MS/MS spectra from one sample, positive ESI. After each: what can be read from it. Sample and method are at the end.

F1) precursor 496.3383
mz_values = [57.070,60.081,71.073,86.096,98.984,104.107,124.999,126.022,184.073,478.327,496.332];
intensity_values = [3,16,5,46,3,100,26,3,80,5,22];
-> Lipid: LPC 16:0 (C24H50NO7P, [M+H]+). Retention 182 s.
Peak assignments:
478.327 = C24H49NO6P+ loss of H2O
184.073 = C5H15NO4P+
124.999 = C2H6O4P+
104.107 = C5H14NO+
86.096 = C5H12N+
60.081 = C3H10N+

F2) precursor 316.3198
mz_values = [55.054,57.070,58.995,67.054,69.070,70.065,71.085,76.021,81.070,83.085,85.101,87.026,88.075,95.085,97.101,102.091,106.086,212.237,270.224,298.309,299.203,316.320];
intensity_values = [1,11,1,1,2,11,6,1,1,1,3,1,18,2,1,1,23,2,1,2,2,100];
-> Composition C19H42NO2+; not identified further. Retention 178 s.
Peak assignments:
316.320 = C19H42NO2+ (precursor)
298.309 = C19H40NO+ loss of H2O
212.237 = C14H30N+ loss of C5H12O2
95.085 = C7H11+
85.101 = C6H13+
83.085 = C6H11+
81.070 = C6H9+
71.085 = C5H11+
69.070 = C5H9+
67.054 = C5H7+
57.070 = C4H9+
55.054 = C4H7+

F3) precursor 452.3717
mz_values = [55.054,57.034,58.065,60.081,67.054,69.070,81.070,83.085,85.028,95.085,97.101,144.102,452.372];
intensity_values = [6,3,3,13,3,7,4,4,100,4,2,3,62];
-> Composition C27H50NO4+; not identified further. Class: Fatty Acyls. Retention 178 s.
Peak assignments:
452.372 = C27H50NO4+ (precursor)
85.028 = C4H5O2+
83.085 = C6H11+
69.070 = C5H9+
60.081 = C3H10N+
55.054 = C4H7+

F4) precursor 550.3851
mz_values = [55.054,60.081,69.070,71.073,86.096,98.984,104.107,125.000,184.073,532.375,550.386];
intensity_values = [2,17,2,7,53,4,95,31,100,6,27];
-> Lipid: LPC 20:1 (C28H56NO7P, [M+H]+). Retention 184 s.
Peak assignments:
550.386 = C28H57NO7P+ (precursor)
532.375 = C28H55NO6P+ loss of H2O
184.073 = C5H15NO4P+
125.000 = C2H6O4P+
104.107 = C5H14NO+
98.984 = H4O4P+
86.096 = C5H12N+
60.081 = C3H10N+

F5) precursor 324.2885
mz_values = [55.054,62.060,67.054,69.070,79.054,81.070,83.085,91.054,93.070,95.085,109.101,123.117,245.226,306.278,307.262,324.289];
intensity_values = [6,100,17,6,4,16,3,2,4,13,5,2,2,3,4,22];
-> Lipid NAE 18:2 (C20H37NO2, [M+H]+); chains and positions are not fixed. Retention 184 s.
Peak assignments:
324.289 = C20H38NO2+ (precursor)
109.101 = C8H13+
95.085 = C7H11+
81.070 = C6H9+
69.070 = C5H9+
67.054 = C5H7+
62.060 = C2H8NO+
55.054 = C4H7+

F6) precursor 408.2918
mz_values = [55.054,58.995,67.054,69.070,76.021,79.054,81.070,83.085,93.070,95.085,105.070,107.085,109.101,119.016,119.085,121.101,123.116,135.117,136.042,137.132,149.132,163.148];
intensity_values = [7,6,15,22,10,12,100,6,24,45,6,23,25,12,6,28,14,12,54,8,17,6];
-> C24H42NO2S+; most likely C24H41NO2S as [M+H]+. No structure assigned. Retention 177 s.
Ranked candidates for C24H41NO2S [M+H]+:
COC(=O)C(N)CSCC=C(C)CCC=C(C)CCC=C(C)CCC=C(C)C (0.37)
COC(=O)C(CS)NCC=C(C)CCC=C(C)CCC=C(C)CCC=C(C)C (0.04)
COC(=O)C(N)CSC(C=C(C)CCC=C(C)C)CC=C(C)CCC=C(C)C (0.03)
something else (0.56)
Peak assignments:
163.148 = C12H19+
149.132 = C11H17+
137.132 = C10H17+
136.042 = C4H10NO2S+
135.117 = C10H15+
123.116 = C9H15+
121.101 = C9H13+
119.085 = C9H11+
119.016 = C4H7O2S+
109.101 = C8H13+
107.085 = C8H11+
105.070 = C8H9+
95.085 = C7H11+
93.070 = C7H9+
83.085 = C6H11+
81.070 = C6H9+
79.054 = C6H7+
76.021 = C2H6NS+
69.070 = C5H9+
67.054 = C5H7+
58.995 = C2H3S+
55.054 = C4H7+

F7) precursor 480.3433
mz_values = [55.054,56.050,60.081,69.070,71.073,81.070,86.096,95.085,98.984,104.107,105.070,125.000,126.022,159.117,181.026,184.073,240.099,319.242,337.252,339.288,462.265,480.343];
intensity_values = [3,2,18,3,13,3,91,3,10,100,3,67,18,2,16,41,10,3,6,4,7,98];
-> Composition C24H51NO6P+; not identified further. Retention 179 s.
Peak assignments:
480.343 = C24H51NO6P+ (precursor)
240.099 = C8H19NO5P+
184.073 = C5H15NO4P+
181.026 = C5H10O5P+
125.000 = C2H6O4P+
104.107 = C5H14NO+
98.984 = H4O4P+
86.096 = C5H12N+
60.081 = C3H10N+

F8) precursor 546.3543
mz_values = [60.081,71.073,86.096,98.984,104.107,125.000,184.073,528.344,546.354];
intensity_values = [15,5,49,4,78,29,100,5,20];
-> [M+H]+ of LPC 20:3, C28H52NO7P (rule-based lipid annotation). Retention 176 s.
Peak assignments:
546.354 = C28H53NO7P+ (precursor)
528.344 = C28H51NO6P+ loss of H2O
184.073 = C5H15NO4P+
125.000 = C2H6O4P+
104.107 = C5H14NO+
98.984 = H4O4P+
86.096 = C5H12N+
60.081 = C3H10N+

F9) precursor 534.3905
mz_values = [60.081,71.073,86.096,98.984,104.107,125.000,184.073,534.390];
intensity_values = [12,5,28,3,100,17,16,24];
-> Composition C28H57NO6P+; not identified further. Retention 181 s.
Peak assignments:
534.390 = C28H57NO6P+ (precursor)
184.073 = C5H15NO4P+
125.000 = C2H6O4P+
104.107 = C5H14NO+
86.096 = C5H12N+
60.081 = C3H10N+

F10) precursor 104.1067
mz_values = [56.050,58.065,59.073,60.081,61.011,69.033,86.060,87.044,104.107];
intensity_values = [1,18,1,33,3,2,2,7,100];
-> Composition C5H14NO+; not identified further. Possibly formed in the source. Retention 184 s.
Peak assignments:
104.107 = C5H14NO+ (precursor)
60.081 = C3H10N+ loss of C2H4O
58.065 = C3H8N+ loss of C2H6O
56.050 = C3H6N+ loss of C2H8O

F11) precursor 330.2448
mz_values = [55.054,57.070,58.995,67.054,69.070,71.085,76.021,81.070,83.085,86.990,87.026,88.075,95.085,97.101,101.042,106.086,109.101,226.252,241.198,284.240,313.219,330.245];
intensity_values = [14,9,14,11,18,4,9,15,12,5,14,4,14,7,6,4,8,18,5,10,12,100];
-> C18H36NO2S+; most likely C18H35NO2S as [M+H]+. No structure assigned. Retention 183 s.
Ranked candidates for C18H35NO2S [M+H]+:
CCCCCCCCCCCCCCC1NC(C(=O)O)CS1 (in silico) (0.21)
something else (0.79)
Peak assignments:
330.245 = C18H36NO2S+ (precursor)
313.219 = C18H33O2S+ loss of NH3
284.240 = C17H34NS+ loss of CH2O2
241.198 = C15H29S+ loss of C3H7NO2
226.252 = C15H32N+ loss of C3H4O2S
109.101 = C8H13+
106.086 = C4H12NO2+
101.042 = C5H9S+
97.101 = C7H13+
95.085 = C7H11+
88.075 = C4H10NO+
87.026 = C4H7S+
86.990 = C3H3OS+
83.085 = C6H11+
81.070 = C6H9+
76.021 = C2H6NS+
71.085 = C5H11+
69.070 = C5H9+
67.054 = C5H7+
58.995 = C2H3S+
57.070 = C4H9+
55.054 = C4H7+

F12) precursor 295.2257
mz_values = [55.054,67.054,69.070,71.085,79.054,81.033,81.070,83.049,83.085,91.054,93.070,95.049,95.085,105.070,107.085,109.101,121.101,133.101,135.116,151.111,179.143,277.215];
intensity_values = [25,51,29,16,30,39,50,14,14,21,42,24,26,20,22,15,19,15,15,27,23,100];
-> Composition C18H31O3+; not identified further. Retention 181 s.
Peak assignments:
277.215 = C18H29O2+ loss of H2O
179.143 = C12H19O+ loss of C6H12O2
151.111 = C10H15O+ loss of C8H16O2
135.116 = C10H15+ loss of C8H16O3
133.101 = C10H13+ loss of C8H18O3
121.101 = C9H13+ loss of C9H18O3
109.101 = C8H13+ loss of C10H18O3
107.085 = C8H11+ loss of C10H20O3
105.070 = C8H9+ loss of C10H22O3
95.085 = C7H11+
95.049 = C6H7O+
93.070 = C7H9+
91.054 = C7H7+
83.085 = C6H11+
83.049 = C5H7O+
81.070 = C6H9+
81.033 = C5H5O+
79.054 = C6H7+
71.085 = C5H11+
69.070 = C5H9+
67.054 = C5H7+
55.054 = C4H7+

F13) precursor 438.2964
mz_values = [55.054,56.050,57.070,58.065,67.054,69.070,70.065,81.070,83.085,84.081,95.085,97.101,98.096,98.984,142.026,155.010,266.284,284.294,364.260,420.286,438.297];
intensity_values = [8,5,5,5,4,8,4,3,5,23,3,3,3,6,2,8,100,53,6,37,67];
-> Lipid LPE O-16:1 (C21H44NO6P, [M+H]+), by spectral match. Retention 177 s.
Peak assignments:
438.297 = C21H45NO6P+ (precursor)
420.286 = C21H43NO5P+ loss of H2O
364.260 = C18H39NO4P+ loss of C3H6O2
284.294 = C18H38NO+ loss of C3H7O5P
266.284 = C18H36N+ loss of C3H9O6P
155.010 = C3H8O5P+
142.026 = C2H9NO4P+
98.984 = H4O4P+
98.096 = C6H12N+
97.101 = C7H13+
95.085 = C7H11+
84.081 = C5H10N+
83.085 = C6H11+
81.070 = C6H9+

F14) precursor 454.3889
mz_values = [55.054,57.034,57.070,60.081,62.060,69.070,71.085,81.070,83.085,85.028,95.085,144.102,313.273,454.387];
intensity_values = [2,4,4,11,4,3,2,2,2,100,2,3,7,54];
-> Lipid: CAR 20:1 (C27H51NO4, [M+H]+). Double-bond position and branching are not determined. Retention 182 s.
Peak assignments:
454.387 = C27H52NO4+ (precursor)
313.273 = C19H37O3+ loss of C8H15NO
85.028 = C4H5O2+
62.060 = C2H8NO+
60.081 = C3H10N+

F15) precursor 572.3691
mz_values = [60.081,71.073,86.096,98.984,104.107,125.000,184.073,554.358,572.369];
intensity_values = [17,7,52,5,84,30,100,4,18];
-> Composition C28H56NNaO7P+; not identified further. Class: Glycerophospholipids. Another ion of the same compound would help confirm this. Retention 180 s.
Peak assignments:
572.369 = C28H56NNaO7P+ (precursor)
104.107 = C5H14NO+
86.096 = C5H12N+
60.081 = C3H10N+

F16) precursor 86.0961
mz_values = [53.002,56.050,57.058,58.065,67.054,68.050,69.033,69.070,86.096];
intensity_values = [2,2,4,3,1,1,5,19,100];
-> Composition C5H12N+; not identified further. Possibly formed in the source. Retention 177 s.
Peak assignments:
86.096 = C5H12N+ (precursor)
69.070 = C5H9+ loss of NH3
58.065 = C3H8N+ loss of C2H4
56.050 = C3H6N+ loss of C2H6

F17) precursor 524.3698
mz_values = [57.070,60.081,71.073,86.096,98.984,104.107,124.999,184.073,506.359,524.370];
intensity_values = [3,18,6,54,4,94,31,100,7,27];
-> Fragments are those of a lysophosphatidylcholine. Mass fits LPC 18:0, C26H54NO7P, as [M+H]+. Retention 182 s.
Peak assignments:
524.370 = C26H55NO7P+ (precursor)
506.359 = C26H53NO6P+ loss of H2O
184.073 = C5H15NO4P+
124.999 = C2H6O4P+
104.107 = C5H14NO+
98.984 = H4O4P+
86.096 = C5H12N+
60.081 = C3H10N+

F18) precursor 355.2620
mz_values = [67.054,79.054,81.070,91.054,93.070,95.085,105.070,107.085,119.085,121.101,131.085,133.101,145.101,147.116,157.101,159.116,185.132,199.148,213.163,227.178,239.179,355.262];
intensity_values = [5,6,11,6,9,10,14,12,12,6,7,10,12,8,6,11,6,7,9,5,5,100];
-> Composition C24H35O2+; not identified further. Retention 183 s.
Peak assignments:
355.262 = C24H35O2+ (precursor)
239.179 = C18H23+ loss of C6H12O2
227.178 = C17H23+ loss of C7H12O2
213.163 = C16H21+ loss of C8H14O2
199.148 = C15H19+ loss of C9H16O2
185.132 = C14H17+ loss of C10H18O2
159.116 = C12H15+ loss of C12H20O2
157.101 = C12H13+ loss of C12H22O2
147.116 = C11H15+
145.101 = C11H13+
133.101 = C10H13+
131.085 = C10H11+
121.101 = C9H13+
119.085 = C9H11+
107.085 = C8H11+
105.070 = C8H9+
95.085 = C7H11+
93.070 = C7H9+
91.054 = C7H7+
81.070 = C6H9+
79.054 = C6H7+
67.054 = C5H7+

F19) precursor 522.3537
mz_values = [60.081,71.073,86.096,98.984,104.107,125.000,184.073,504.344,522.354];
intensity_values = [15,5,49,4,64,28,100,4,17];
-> lysophosphatidylcholine; LPC 18:1; C26H52NO7P; [M+H]+. Retention 177 s.
Peak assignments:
522.354 = C26H53NO7P+ (precursor)
504.344 = C26H51NO6P+ loss of H2O
184.073 = C5H15NO4P+
125.000 = C2H6O4P+
104.107 = C5H14NO+
86.096 = C5H12N+
60.081 = C3H10N+

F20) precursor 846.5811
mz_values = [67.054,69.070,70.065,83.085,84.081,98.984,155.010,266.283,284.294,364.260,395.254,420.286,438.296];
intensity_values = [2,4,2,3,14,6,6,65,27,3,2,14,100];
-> No confident match or formula. Retention 179 s.

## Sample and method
Source: Mus musculus
Mass spectrometer: Q Exactive
Distance from anus: 15 cm
Method: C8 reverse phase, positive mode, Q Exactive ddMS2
Time: 12 days post infection
Material: small intestine tissue
Health: Chagas disease
Setting: ileum
Treatment: Trypanosoma cruzi infection
Data set: Mice GIMap Small-Intestine Positive
MassIVE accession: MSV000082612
